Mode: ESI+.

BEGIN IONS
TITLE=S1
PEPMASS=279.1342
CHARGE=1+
147.0918 100 C9H11N2+ (C5H8O4 lost)
203.1182 4 C12H15N2O+ (C2H4O3 lost)
247.1082 12 C13H15N2O3+ (CH4O lost)
261.1243 7 C14H17N2O3+ (H2O lost)
279.1349 28 precursor
END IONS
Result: The ion is C14H19N2O4+. Class: Nucleoside and nucleotide analogues. Confidence 1.00. Eluted at 3.1 min.

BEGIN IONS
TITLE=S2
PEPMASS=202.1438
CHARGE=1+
81.0701 53 C6H9+ (C4H11NO3 lost)
93.0700 48 C7H9+ (C3H11NO3 lost)
95.0857 32 C7H11+ (C3H9NO3 lost)
111.0443 35 C6H7O2+ (C4H13NO lost)
121.1013 100 C9H13+ (CH7NO3 lost)
123.1169 37 C9H15+ (CH5NO3 lost)
124.0759 29 C7H10NO+ (C3H10O2 lost)
125.0598 33 C7H9O2+ (C3H11NO lost)
128.0708 30 C6H10NO2+ (C4H10O lost)
131.0857 25 C10H11+ (H9NO3 lost)
142.0864 33 C7H12NO2+ (C3H8O lost)
148.1122 43 C10H14N+ (3 H2O lost)
149.0964 61 C10H13O+ (2 H2O + NH3 lost)
152.0707 41
160.0162 50
166.1229 56 C10H16NO+ (2 H2O lost)
167.1069 39 C10H15O2+ (H2O + NH3 lost)
170.0813 33
174.0589 25
174.0915 100
184.1334 54 C10H18NO2+ (H2O lost)
202.1438 94 precursor
END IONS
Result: The ion is C10H20NO3+. Confidence 0.99. Eluted at 3.0 min.

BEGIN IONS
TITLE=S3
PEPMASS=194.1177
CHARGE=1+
134.0601 2 C8H8NO+ (C3H8O lost)
136.0758 2 C8H10NO+ (C3H6O lost)
148.0757 5 C9H10NO+ (C2H6O lost)
148.1121 2 C10H14N+ (CH2O2 lost)
149.0459 3
149.0599 2 C9H9O2+ (C2H7N lost)
166.1229 2 C10H16NO+ (CO lost)
167.0566 10
176.0714 5
176.1071 38 C11H14NO+ (H2O lost)
179.0805 2
192.1022 2
194.1179 100 precursor
END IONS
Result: Likely formula C11H15NO2 ([M+H]+, ion C11H16NO2+). Confidence 0.87. Eluted at 3.1 min.

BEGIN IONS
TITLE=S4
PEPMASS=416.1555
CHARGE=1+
86.0967 18
104.1071 87
184.0736 100 C9H12O4+•
271.0971 10 C16H15O4+ (C2H11NO6 lost)
275.0919 9 C15H15O5+ (C3H11NO5 lost)
289.1076 15 C16H17O5+ (C2H9NO5 lost)
299.0920 11 C17H15O5+ (CH11NO5 lost)
299.1284 11
317.1025 25 C17H17O6+ (CH9NO4 lost)
317.1387 12
321.0972 10 C16H17O7+ (C2H9NO3 lost)
335.1132 29 C17H19O7+ (CH7NO3 lost)
345.0970 16 C18H17O7+ (H9NO3 lost)
345.1342 14
353.1239 17 C17H21O8+ (CH5NO2 lost)
363.1075 37 C18H19O8+ (2 H2O + NH3 lost)
363.1453 21
366.1678 10
381.1187 43 C18H21O9+ (H2O + NH3 lost)
381.1565 12
384.1786 37
399.1277 20 C18H23O10+ (NH3 lost)
END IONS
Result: The ion is best explained as C18H26NO10+. Eluted at 3.0 min.

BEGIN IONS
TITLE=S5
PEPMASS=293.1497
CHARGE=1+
122.0602 2 C7H8NO+ (C8H13NO3 lost)
124.0757 2 C7H10NO+ (C8H11NO3 lost)
138.0915 2 C8H12NO+ (C7H9NO3 lost)
230.1178 2 C14H16NO2+ (CH5NO2 lost)
231.1137 11 C13H15N2O2+ (C2H6O2 lost)
231.1483 2
233.0923 3 C12H13N2O3+ (C3H8O lost)
233.1314 3
243.1131 6 C14H15N2O2+ (CH6O2 lost)
247.1064 3
247.1441 4 C14H19N2O2+ (CH2O2 lost)
248.1284 3 C14H18NO3+ (CH3NO lost)
249.1633 2
257.1299 2
258.1128 2 C15H16NO3+ (H2O + NH3 lost)
261.0882 2
261.1236 13 C14H17N2O3+ (CH4O lost)
275.1031 15
275.1390 23 C15H19N2O3+ (H2O lost)
276.0873 2
276.1238 5 C15H18NO4+ (NH3 lost)
293.1504 100 precursor
END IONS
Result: The ion is C15H21N2O4+. Confidence 0.99. Eluted at 3.0 min.

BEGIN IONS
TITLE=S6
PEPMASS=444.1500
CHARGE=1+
255.1012 19 C16H15O3+ (C3H11NO8 lost)
271.0967 20 C16H15O4+ (C3H11NO7 lost)
273.1122 20 C16H17O4+ (C3H9NO7 lost)
289.1075 18 C16H17O5+ (C3H9NO6 lost)
299.0917 21 C17H15O5+ (C2H11NO6 lost)
299.1284 24 C18H19O4+ (CH7NO7 lost)
301.1069 20 C17H17O5+ (C2H9NO6 lost)
317.1024 33 C17H17O6+ (C2H9NO5 lost)
327.1225 30
335.1128 22 C17H19O7+ (C2H7NO4 lost)
345.0967 46 C18H17O7+ (CH9NO4 lost)
345.1339 48
363.1074 62 C18H19O8+ (CH7NO3 lost)
363.1451 35
373.0912 28 C19H17O8+ (H9NO3 lost)
373.1287 39
381.1167 39
391.1017 65 C19H19O9+ (2 H2O + NH3 lost)
391.1404 58
409.1134 100 C19H21O10+ (H2O + NH3 lost)
409.1539 44
427.1171 36
END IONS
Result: Likely formula C19H22O11 ([M+NH4]+, ion C19H26NO11+). Confidence 0.97. Eluted at 3.0 min.

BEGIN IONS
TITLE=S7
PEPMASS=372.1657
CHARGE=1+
89.0599 29 C4H9O2+
103.0391 27 C4H7O3+
133.0862 27 C6H13O3+
227.1069 24 C15H15O2+ (C2H11NO6 lost)
231.1015 25 C14H15O3+ (C3H11NO5 lost)
245.0806 22 C14H13O4+ (C3H13NO4 lost)
245.1175 30 C15H17O3+ (C2H9NO5 lost)
273.0762 24 C15H13O5+ (C2H13NO3 lost)
273.1124 48 C16H17O4+ (CH9NO4 lost)
291.0867 45 C15H15O6+ (C2H11NO2 lost)
291.1229 57 C16H19O5+ (CH7NO3 lost)
301.1073 36 C17H17O5+ (H9NO3 lost)
309.0975 40 C15H17O7+ (C2H9NO lost)
309.1343 28 C16H21O6+ (CH5NO2 lost)
319.0813 37
319.1180 79 C17H19O6+ (2 H2O + NH3 lost)
319.1545 23
337.0919 68
337.1293 100 C17H21O7+ (H2O + NH3 lost)
354.1143 22
355.1027 41
355.1400 51 C17H23O8+ (NH3 lost)
END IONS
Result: Likely formula C17H22O8 ([M+NH4]+, ion C17H26NO8+). Confidence 0.99. Eluted at 3.0 min.

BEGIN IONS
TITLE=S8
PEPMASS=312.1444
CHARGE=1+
80.0497 10 C5H6N+
95.0856 13 C7H11+
103.0391 16 C4H7O3+
126.0550 11 C6H8NO2+ (C9H14O4 lost)
133.1014 11 C10H13+ (C5H9NO6 lost)
152.0708 13 C8H10NO2+ (C7H12O4 lost)
161.0963 22 C11H13O+ (C4H9NO5 lost)
175.1119 11 C12H15O+ (C3H7NO5 lost)
193.1225 12 C12H17O2+ (C3H5NO4 lost)
202.1227 10 C13H16NO+ (C2H6O5 lost)
203.1070 13 C13H15O2+ (C2H7NO4 lost)
220.1339 15 C13H18NO2+ (C2H4O4 lost)
248.0925 11 C13H14NO4+ (C2H8O2 lost)
248.1284 29 C14H18NO3+ (CH2O2 + H2O lost)
266.1389 62 C14H20NO4+ (CH2O2 lost)
276.1240 11 C15H18NO4+ (2 H2O lost)
277.1115 13
294.0976 22
294.1342 27 C15H20NO5+ (H2O lost)
294.1702 10
295.1281 27
312.1452 100 precursor
END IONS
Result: Likely formula C15H21NO6 ([M+H]+, ion C15H22NO6+). Confidence 0.98. Eluted at 3.0 min.
Possible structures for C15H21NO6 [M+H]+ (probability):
- Domoic acid, CC(=CC=CC(C)C(=O)O)C1CNC(C(=O)O)C1CC(=O)O, p=0.11
- none of these, p=0.89

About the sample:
Source given for the study: Ocean Environmental Samples
Mass spectrometer: Q Exactive
Run details: method: Q Exactive
Study: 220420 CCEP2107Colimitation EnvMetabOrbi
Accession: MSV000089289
